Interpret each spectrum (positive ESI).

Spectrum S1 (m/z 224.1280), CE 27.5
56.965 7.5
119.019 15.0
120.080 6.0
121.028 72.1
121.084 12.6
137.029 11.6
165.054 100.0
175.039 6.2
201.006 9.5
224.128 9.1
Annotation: Ion formula C12H18NO3+; adduct and structure open. Likely class: Benzene and substituted derivatives.
Peaks: 224.128 = precursor; 165.054 = C9H9O3+ (loss of C3H9N); 121.028 = C7H5O2+ (loss of C5H13NO); 120.080 = C8H10N+ (loss of C4H8O3)

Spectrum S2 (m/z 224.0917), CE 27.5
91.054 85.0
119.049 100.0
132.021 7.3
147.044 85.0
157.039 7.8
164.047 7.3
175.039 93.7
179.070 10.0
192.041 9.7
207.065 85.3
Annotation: Ion formula C11H14NO4+; adduct and structure open. Likely class: Cinnamic acids and derivatives.
Peaks: 207.065 = C11H11O4+ (loss of NH3); 179.070 = C10H11O3+ (loss of CH3NO); 175.039 = C10H7O3+ (loss of CH7NO); 147.044 = C9H7O2+ (loss of C2H7NO2); 119.049 = C8H7O+ (loss of C3H7NO3); 91.054 = C7H7+ (loss of C4H7NO4)

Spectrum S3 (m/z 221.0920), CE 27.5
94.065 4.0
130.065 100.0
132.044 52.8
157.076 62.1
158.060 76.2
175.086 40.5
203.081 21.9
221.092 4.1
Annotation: Likely formula C11H12N2O3 ([M+H]+, ion C11H13N2O3+). Likely class: Indoles and derivatives.
Ranked candidates for C11H12N2O3 [M+H]+: Oxindolylalanine, NC(CC1C(=O)Nc2ccccc21)C(=O)O, p=39%; 2-amino-3-(3-hydroxyindol-3-yl)propanoic acid, NC(CC1(O)C=Nc2ccccc21)C(=O)O, p=5%; 2-(3-amino-2-oxo-3,4-dihydro-1H-quinolin-4-yl)acetic acid, NC1C(=O)Nc2ccccc2C1CC(=O)O, p=4%; NC1CC2(O)C(O)c3ccccc3N2C1=O (in silico), p=3%; other, p=49%
Peaks: 221.092 = precursor; 203.081 = C11H11N2O2+ (loss of H2O); 175.086 = C10H11N2O+ (loss of CH2O2); 158.060 = C10H8NO+ (loss of CH5NO2); 157.076 = C10H9N2+ (loss of CH2O2 + H2O); 132.044 = C8H6NO+ (loss of C3H7NO2); 130.065 = C9H8N+ (loss of C2H5NO3); 94.065 = C6H8N+ (loss of C5H5NO3)

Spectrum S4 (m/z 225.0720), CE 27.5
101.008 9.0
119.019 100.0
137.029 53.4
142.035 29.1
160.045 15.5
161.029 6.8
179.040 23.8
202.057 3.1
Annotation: No confident match or formula.

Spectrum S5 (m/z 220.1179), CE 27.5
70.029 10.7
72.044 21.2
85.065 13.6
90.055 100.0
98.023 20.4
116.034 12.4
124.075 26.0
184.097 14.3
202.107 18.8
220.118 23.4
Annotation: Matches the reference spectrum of pantothenic acid. Formula C9H17NO5, ion [M+H]+, structure CC(C)(CO)C(O)C(=O)NCCC(=O)O.
Peaks: 220.118 = precursor; 202.107 = C9H16NO4+ (loss of H2O); 184.097 = C9H14NO3+ (loss of 2 H2O); 124.075 = C7H10NO+ (loss of C2H8O4); 116.034 = C4H6NO3+ from *C(=O)NCCC(=O)O; 98.023 = C4H4NO2+ (loss of C5H14O3); 90.055 = C3H8NO2+ (loss of C6H10O3); 85.065 = C5H9O+ (loss of C4H9NO4); 72.044 = C3H6NO+ (loss of C6H12O4); 70.029 = C3H4NO+ (loss of C6H14O4)

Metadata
Source given for the study: Triticum aestivum
MS platform: Q Exactive
Title: Reference metabolome of Triticum aestivum, several tissues, redundant spectra removed
